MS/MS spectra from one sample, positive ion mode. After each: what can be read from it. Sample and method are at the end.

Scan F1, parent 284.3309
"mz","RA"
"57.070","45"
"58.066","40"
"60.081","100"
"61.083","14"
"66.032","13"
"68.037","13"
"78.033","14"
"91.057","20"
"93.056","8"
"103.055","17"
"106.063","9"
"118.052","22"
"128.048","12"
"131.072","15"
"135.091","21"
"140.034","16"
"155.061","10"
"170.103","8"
Ion formula C19H42N+; adduct and structure open. tR 14.2 min.
Annotated peaks: 57.070 C4H9+; 58.066 C3H8N+; 60.081 C3H10N+

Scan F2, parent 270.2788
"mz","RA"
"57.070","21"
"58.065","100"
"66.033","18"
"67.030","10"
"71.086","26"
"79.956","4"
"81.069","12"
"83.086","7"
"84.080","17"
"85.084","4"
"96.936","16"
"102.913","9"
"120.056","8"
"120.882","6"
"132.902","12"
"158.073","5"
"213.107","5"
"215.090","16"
Ion formula C17H36NO+; adduct and structure open. tR 14.6 min.
Annotated peaks: 57.070 C4H9+; 58.065 C3H8N+; 71.086 C5H11+; 81.069 C6H9+; 83.086 C6H11+; 84.080 C5H10N+

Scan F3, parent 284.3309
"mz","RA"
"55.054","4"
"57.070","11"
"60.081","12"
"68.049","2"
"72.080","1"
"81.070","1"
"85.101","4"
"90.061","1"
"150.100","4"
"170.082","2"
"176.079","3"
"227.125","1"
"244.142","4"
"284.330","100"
Ion formula C19H42N+; adduct and structure open. Class: Organonitrogen compounds. tR 13.9 min.
Annotated peaks: 55.054 C4H7+; 57.070 C4H9+; 60.081 C3H10N+; 72.080 C4H10N+; 85.101 C6H13+; 284.330 precursor

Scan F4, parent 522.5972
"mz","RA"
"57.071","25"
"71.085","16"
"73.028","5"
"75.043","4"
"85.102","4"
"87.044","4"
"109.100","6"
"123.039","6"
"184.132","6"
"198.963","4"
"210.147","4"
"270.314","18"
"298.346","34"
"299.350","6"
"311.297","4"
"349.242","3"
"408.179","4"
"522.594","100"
Ion formula C36H76N+; adduct and structure open. Class: Organonitrogen compounds. tR 14.4 min.
Annotated peaks: 57.071 C4H9+; 71.085 C5H11+; 270.314 C18H40N+; 298.346 C20H44N+; 522.594 precursor

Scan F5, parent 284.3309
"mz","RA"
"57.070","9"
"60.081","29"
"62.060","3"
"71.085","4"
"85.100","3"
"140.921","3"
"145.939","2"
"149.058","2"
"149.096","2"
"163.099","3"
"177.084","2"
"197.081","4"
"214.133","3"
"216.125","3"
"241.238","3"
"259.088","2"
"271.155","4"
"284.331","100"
Ion formula C19H42N+; adduct and structure open. Class: Organonitrogen compounds. tR 14.3 min.
Annotated peaks: 57.070 C4H9+; 60.081 C3H10N+; 71.085 C5H11+; 85.100 C6H13+; 284.331 precursor

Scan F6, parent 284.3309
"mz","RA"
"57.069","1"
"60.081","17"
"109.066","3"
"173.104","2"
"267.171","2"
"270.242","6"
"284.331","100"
Ion formula C19H42N+; adduct and structure open. Class: Organonitrogen compounds. tR 13.9 min.
Annotated peaks: 57.069 C4H9+; 60.081 C3H10N+; 284.331 precursor

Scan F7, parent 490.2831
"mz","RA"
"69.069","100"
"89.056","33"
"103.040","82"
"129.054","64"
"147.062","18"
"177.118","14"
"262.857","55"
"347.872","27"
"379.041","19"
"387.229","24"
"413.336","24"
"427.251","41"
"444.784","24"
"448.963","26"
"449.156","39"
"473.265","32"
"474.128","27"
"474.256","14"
No annotation. tR 15.2 min.

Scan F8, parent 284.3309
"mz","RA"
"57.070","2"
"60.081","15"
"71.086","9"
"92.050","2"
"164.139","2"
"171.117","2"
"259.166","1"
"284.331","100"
C19H42N+; most likely C19H42N as [M]+. No structure assigned. Class: Organonitrogen compounds. tR 13.9 min.
Annotated peaks: 57.070 C4H9+; 60.081 C3H10N+; 71.086 C5H11+; 284.331 precursor

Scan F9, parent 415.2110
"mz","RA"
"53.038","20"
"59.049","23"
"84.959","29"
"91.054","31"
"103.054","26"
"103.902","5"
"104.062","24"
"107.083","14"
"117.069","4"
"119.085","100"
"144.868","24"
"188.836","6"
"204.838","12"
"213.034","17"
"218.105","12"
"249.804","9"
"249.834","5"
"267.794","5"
Ion formula C24H31O6+; adduct and structure open. tR 15.4 min.
Possible structures (probability): 0.17 Schizandrin, COc1cc2c(c(OC)c1OC)-c1c(cc(OC)c(OC)c1OC)CC(C)(O)C(C)C2 as [M+H-H2O]+; 0.10 Dimethyldibenzylidene sorbitol, Cc1ccc(C2OC3COC(c4ccc(C)c(C)c4)OC3C(C(O)CO)O2)cc1C as [M+H]+; 0.03 CCc1ccc(C2OC3COC(c4ccc(CC)cc4)OC3C(C(O)CO)O2)cc1 as [M+H]+; 0.70 other
Annotated peaks: 59.049 C3H7O+; 91.054 C7H7+; 103.054 C8H7+; 104.062 C8H8+•; 117.069 C9H9+; 119.085 C9H11+

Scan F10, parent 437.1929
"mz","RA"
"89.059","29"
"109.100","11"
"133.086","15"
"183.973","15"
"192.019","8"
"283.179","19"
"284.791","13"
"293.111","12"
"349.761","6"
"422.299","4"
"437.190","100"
Unknown. tR 15.2 min.

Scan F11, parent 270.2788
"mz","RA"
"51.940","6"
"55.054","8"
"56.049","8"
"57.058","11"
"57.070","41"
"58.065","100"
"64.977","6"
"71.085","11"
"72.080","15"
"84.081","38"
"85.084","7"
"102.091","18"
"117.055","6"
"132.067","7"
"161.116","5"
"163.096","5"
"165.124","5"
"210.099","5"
Ion formula C17H36NO+; adduct and structure open. tR 14.5 min.
Annotated peaks: 55.054 C4H7+; 56.049 C3H6N+; 57.070 C4H9+; 58.065 C3H8N+; 71.085 C5H11+; 72.080 C4H10N+; 84.081 C5H10N+; 102.091 C5H12NO+

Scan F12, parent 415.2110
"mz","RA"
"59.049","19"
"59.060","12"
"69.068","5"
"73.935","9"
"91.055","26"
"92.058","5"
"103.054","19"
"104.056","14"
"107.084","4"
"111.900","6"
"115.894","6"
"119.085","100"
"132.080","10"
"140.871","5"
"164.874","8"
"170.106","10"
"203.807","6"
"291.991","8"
Ion formula C24H31O6+; adduct and structure open. tR 14.9 min.
Possible structures (probability): 0.30 Schizandrin, COc1cc2c(c(OC)c1OC)-c1c(cc(OC)c(OC)c1OC)CC(C)(O)C(C)C2 as [M+H-H2O]+; 0.25 CCc1ccc(C2OC3COC(c4ccc(CC)cc4)OC3C(C(O)CO)O2)cc1 as [M+H]+; 0.45 other
Annotated peaks: 59.049 C3H7O+; 91.055 C7H7+; 103.054 C8H7+; 119.085 C9H11+

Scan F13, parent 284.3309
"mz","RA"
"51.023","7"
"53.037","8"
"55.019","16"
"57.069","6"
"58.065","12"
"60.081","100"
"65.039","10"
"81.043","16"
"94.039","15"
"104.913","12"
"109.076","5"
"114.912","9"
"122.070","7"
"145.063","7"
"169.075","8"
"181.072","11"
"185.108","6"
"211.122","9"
Ion formula C19H42N+; adduct and structure open. tR 14.3 min.
Annotated peaks: 58.065 C3H8N+; 60.081 C3H10N+

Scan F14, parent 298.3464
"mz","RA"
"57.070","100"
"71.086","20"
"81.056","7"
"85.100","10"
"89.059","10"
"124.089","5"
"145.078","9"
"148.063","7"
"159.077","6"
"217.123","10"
Ion formula C20H44N+; adduct and structure open. tR 14.1 min.
Annotated peaks: 57.070 C4H9+; 71.086 C5H11+; 85.100 C6H13+

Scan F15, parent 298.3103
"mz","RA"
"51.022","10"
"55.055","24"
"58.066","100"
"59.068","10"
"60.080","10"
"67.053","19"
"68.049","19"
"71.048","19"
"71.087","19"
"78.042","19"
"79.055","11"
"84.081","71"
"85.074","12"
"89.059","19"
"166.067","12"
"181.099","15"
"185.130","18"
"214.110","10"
Ion formula C19H40NO+; adduct and structure open. tR 14.6 min.
Annotated peaks: 55.055 C4H7+; 58.066 C3H8N+; 60.080 C3H10N+; 68.049 C4H6N+; 71.048 C4H7O+; 79.055 C6H7+; 84.081 C5H10N+

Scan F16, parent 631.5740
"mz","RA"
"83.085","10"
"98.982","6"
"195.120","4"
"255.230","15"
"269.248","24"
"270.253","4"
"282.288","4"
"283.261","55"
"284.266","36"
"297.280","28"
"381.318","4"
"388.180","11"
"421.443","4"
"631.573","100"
Unknown. tR 13.8 min.

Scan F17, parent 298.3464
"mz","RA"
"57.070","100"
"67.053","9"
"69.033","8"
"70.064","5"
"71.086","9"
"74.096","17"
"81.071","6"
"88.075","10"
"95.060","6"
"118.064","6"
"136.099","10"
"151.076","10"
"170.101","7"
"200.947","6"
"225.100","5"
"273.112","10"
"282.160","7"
Ion formula C20H44N+; adduct and structure open. tR 14.3 min.
Annotated peaks: 57.070 C4H9+; 71.086 C5H11+; 74.096 C4H12N+

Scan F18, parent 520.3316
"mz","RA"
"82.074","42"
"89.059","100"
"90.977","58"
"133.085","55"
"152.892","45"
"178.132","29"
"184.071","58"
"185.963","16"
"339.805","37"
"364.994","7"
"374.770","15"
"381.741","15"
No confident match or formula. tR 15.3 min.

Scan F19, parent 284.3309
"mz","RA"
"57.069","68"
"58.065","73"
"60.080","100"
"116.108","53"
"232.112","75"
Ion formula C19H42N+; adduct and structure open. tR 13.5 min.
Annotated peaks: 57.069 C4H9+; 58.065 C3H8N+; 60.080 C3H10N+

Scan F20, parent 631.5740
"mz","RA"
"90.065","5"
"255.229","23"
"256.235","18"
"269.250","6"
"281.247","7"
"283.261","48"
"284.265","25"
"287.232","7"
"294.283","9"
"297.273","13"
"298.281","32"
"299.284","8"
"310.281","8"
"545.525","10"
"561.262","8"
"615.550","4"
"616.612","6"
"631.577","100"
No confident match or formula. tR 13.8 min.

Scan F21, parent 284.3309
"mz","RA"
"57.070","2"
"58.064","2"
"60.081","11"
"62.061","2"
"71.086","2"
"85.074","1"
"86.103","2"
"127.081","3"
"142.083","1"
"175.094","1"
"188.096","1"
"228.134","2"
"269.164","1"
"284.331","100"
Ion formula C19H42N+; adduct and structure open. tR 13.9 min.
Annotated peaks: 57.070 C4H9+; 60.081 C3H10N+; 71.086 C5H11+; 284.331 precursor

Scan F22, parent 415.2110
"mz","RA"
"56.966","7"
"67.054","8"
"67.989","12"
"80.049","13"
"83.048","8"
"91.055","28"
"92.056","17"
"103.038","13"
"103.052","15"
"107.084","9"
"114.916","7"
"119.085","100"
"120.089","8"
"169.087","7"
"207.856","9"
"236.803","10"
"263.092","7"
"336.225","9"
Ion formula C24H31O6+; adduct and structure open. tR 15.1 min.
Possible structures (probability): 0.09 Schizandrin, COc1cc2c(c(OC)c1OC)-c1c(cc(OC)c(OC)c1OC)CC(C)(O)C(C)C2 as [M+H-H2O]+; 0.07 Dimethyldibenzylidene sorbitol, Cc1ccc(C2OC3COC(c4ccc(C)c(C)c4)OC3C(C(O)CO)O2)cc1C as [M+H]+; 0.06 CCc1ccc(C2OC3COC(c4ccc(CC)cc4)OC3C(C(O)CO)O2)cc1 as [M+H]+; 0.78 other
Annotated peaks: 67.054 C5H7+; 67.989 C3O2+•; 83.048 C5H7O+; 91.055 C7H7+; 119.085 C9H11+; 169.087 C9H13O3+; 263.092 C14H15O5+

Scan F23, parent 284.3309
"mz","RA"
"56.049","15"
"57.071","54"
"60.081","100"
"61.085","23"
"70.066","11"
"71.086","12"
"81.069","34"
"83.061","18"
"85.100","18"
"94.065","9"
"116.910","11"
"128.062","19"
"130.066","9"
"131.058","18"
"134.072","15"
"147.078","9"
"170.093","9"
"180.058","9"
Ion formula C19H42N+; adduct and structure open. Class: Organonitrogen compounds. tR 14.3 min.
Annotated peaks: 57.071 C4H9+; 60.081 C3H10N+; 71.086 C5H11+; 85.100 C6H13+

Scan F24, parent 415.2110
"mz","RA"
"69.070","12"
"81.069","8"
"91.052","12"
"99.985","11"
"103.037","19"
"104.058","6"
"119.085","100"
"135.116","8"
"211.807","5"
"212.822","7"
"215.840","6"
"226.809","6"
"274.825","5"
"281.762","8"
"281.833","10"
Ion formula C24H31O6+; adduct and structure open. tR 15.5 min.
Possible structures (probability): 0.30 Schizandrin, COc1cc2c(c(OC)c1OC)-c1c(cc(OC)c(OC)c1OC)CC(C)(O)C(C)C2 as [M+H-H2O]+; 0.16 CCc1ccc(C2OC3COC(c4ccc(CC)cc4)OC3C(C(O)CO)O2)cc1 as [M+H]+; 0.54 other
Annotated peaks: 69.070 C5H9+; 81.069 C6H9+; 119.085 C9H11+

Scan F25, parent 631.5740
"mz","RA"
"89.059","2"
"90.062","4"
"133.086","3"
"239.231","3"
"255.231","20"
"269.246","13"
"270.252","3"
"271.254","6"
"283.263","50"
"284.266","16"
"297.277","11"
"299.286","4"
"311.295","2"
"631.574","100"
Unknown. tR 13.7 min.

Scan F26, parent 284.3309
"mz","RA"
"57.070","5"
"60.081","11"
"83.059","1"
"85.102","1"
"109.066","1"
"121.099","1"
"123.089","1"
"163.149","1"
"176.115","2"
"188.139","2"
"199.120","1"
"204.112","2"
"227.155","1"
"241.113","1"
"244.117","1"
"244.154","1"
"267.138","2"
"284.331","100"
Ion formula C19H42N+; adduct and structure open. Class: Organonitrogen compounds. tR 14.1 min.
Annotated peaks: 57.070 C4H9+; 60.081 C3H10N+; 85.102 C6H13+; 284.331 precursor

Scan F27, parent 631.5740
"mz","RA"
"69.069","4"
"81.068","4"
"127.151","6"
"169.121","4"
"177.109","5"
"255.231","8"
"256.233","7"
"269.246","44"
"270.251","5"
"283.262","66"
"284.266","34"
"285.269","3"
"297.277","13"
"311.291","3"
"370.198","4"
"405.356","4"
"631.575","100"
Not annotated. tR 13.7 min.

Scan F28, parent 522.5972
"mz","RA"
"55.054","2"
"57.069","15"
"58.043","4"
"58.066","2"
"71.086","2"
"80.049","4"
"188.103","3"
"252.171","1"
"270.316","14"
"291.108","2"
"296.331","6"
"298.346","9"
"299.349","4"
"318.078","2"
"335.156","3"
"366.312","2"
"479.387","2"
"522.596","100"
Ion formula C36H76N+; adduct and structure open. Class: Organonitrogen compounds. tR 14.3 min.
Annotated peaks: 55.054 C4H7+; 57.069 C4H9+; 58.066 C3H8N+; 71.086 C5H11+; 270.316 C18H40N+; 296.331 C20H42N+; 298.346 C20H44N+; 522.596 precursor

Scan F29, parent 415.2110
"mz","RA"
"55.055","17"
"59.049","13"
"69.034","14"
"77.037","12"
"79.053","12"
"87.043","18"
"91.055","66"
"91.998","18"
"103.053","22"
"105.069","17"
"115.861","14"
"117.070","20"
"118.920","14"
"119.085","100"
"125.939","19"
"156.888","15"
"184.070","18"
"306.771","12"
Ion formula C24H31O6+; adduct and structure open. tR 15.3 min.
Possible structures (probability): 0.09 Schizandrin, COc1cc2c(c(OC)c1OC)-c1c(cc(OC)c(OC)c1OC)CC(C)(O)C(C)C2 as [M+H-H2O]+; 0.04 CCc1ccc(C2OC3COC(c4ccc(CC)cc4)OC3C(C(O)CO)O2)cc1 as [M+H]+; 0.87 other
Annotated peaks: 55.055 C4H7+; 59.049 C3H7O+; 69.034 C4H5O+; 87.043 C4H7O2+; 91.055 C7H7+; 103.053 C8H7+; 117.070 C9H9+; 119.085 C9H11+

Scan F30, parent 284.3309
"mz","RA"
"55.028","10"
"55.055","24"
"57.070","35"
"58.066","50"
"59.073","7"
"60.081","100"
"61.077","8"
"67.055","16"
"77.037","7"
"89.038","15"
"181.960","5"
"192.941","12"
Ion formula C19H42N+; adduct and structure open. Class: Organonitrogen compounds. tR 14.0 min.
Annotated peaks: 55.055 C4H7+; 57.070 C4H9+; 58.066 C3H8N+; 60.081 C3H10N+

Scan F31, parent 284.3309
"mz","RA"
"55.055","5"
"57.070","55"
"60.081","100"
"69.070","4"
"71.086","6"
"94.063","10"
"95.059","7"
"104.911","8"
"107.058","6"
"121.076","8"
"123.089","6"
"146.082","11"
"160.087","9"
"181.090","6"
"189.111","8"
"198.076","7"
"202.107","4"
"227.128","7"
Ion formula C19H42N+; adduct and structure open. Class: Organonitrogen compounds. tR 14.2 min.
Annotated peaks: 55.055 C4H7+; 57.070 C4H9+; 60.081 C3H10N+; 69.070 C5H9+; 71.086 C5H11+

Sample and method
MS platform: 6545 Q-TOF LC/MS
Study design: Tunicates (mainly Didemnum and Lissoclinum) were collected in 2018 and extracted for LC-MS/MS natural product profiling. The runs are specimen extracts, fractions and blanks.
Method: Agilent 6545 Q-TOF LC/MS
Run type: blank
Study: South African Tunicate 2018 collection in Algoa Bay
